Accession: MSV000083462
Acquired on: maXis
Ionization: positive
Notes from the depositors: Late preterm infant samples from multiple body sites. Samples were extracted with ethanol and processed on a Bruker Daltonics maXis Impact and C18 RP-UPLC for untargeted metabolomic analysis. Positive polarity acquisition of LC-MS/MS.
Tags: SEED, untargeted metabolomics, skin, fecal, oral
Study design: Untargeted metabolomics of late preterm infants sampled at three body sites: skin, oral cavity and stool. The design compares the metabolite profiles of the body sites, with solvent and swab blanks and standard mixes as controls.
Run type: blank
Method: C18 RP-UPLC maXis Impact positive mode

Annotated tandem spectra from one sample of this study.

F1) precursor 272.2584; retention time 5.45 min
254.247 = 100 = C16H32NO+ (H2O lost)
272.259 = 19 = C16H34NO2+ precursor
100.076 = 18 = C5H10NO+
255.252 = 8
86.058 = 6
256.260 = 5
118.085 = 4
215.019 = 3
105.035 = 3
What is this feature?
Ion C16H34NO2+, likely [M+H]+ of C16H33NO2; structure open.
Structure candidates for C16H33NO2 [M+H]+, most likely first: CCCCCCCCCCCCN1CCOC(O)C1 (in silico), p=0.11 | none of these, p=0.89

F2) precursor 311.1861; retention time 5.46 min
149.061 = 100 = C9H9O2+
105.033 = 49 = C7H5O+
209.114 = 11
153.054 = 5 = C8H9O3+
149.015 = 3
215.021 = 3
179.003 = 3
What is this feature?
Ion C17H27O5+, likely [M+H]+ of C17H26O5; structure open. Class: Benzene and substituted derivatives.
Structure candidates for C17H26O5 [M+H]+, most likely first: 2-[2-(2-butoxyethoxy)ethoxy]ethyl benzoate, CCCCOCCOCCOCCOC(=O)c1ccccc1 (in silico), p=0.18 | none of these, p=0.82

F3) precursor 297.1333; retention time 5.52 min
133.066 = 100 = C9H9O+
215.022 = 16
134.072 = 14
105.070 = 14 = C8H9+
107.086 = 11 = C8H11+
105.032 = 10 = C7H5O+
197.012 = 7
178.999 = 7
109.104 = 5
149.010 = 5 = C4H5O6+
Which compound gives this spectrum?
Ion C15H21O6+, likely [M+H]+ of C15H20O6; structure open.

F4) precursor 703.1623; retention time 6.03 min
407.056 = 100
409.054 = 35
408.062 = 24
389.045 = 16
365.136 = 9
391.052 = 7
410.056 = 5
149.058 = 5 = C4H9N2O4+
285.063 = 4
390.050 = 4
What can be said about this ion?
Formula only (level 4): ion C28H32FN2O18+; adduct uncertain.

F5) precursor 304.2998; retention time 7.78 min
304.300 = 100 = C21H38N+ precursor
80.050 = 13 = C5H6N+
81.053 = 3
105.035 = 3
Which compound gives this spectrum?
Composition C21H38N+; not identified further. Class: Pyridines and derivatives.

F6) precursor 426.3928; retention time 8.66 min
242.286 = 100 = C16H36N+
184.134 = 71 = C10H18NO2+
138.128 = 47 = C9H16N+
380.390 = 25 = C25H50NO+ (CH2O2 lost)
408.383 = 24 = C26H50NO2+ (H2O lost)
166.124 = 23 = C10H16NO+
424.491 = 17
121.104 = 13
243.287 = 13
240.269 = 12 = C16H34N+
Annotation?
Ion C26H52NO3+, likely [M+H]+ of C26H51NO3; structure open. Class: Fatty Acyls.
Structure candidates for C26H51NO3 [M+H]+, most likely first: CCCCCCCCCCCCCCCCNC(=O)CCCCCCCCC(=O)O (in silico), p=0.18 | none of these, p=0.82

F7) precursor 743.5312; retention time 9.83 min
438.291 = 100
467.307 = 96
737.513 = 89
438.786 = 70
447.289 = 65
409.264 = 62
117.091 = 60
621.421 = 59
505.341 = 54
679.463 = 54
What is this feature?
Unassigned.

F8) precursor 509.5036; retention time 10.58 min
254.247 = 100 = C16H32NO+
282.279 = 88 = C18H36NO+
255.250 = 17
271.274 = 16 = C16H35N2O+
283.282 = 16
253.263 = 14 = C16H33N2+
299.305 = 12 = C18H39N2O+
281.297 = 11 = C18H37N2+
509.510 = 7 = C32H65N2O2+ precursor
226.220 = 4
Best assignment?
Ion C32H65N2O2+, likely [M+H]+ of C32H64N2O2; structure open. Class: Fatty Acyls.
Structure candidates for C32H64N2O2 [M+H]+, most likely first: N-[2-(tetradecanoylamino)ethyl]hexadecanamide, CCCCCCCCCCCCCCCC(=O)NCCNC(=O)CCCCCCCCCCCCC, p=0.50 | none of these, p=0.50

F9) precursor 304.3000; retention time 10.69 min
304.299 = 100 = C21H38N+ precursor
80.049 = 31 = C5H6N+
234.899 = 6
252.904 = 5
191.887 = 5
Best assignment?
Composition C21H38N+; not identified further. Class: Pyridines and derivatives.
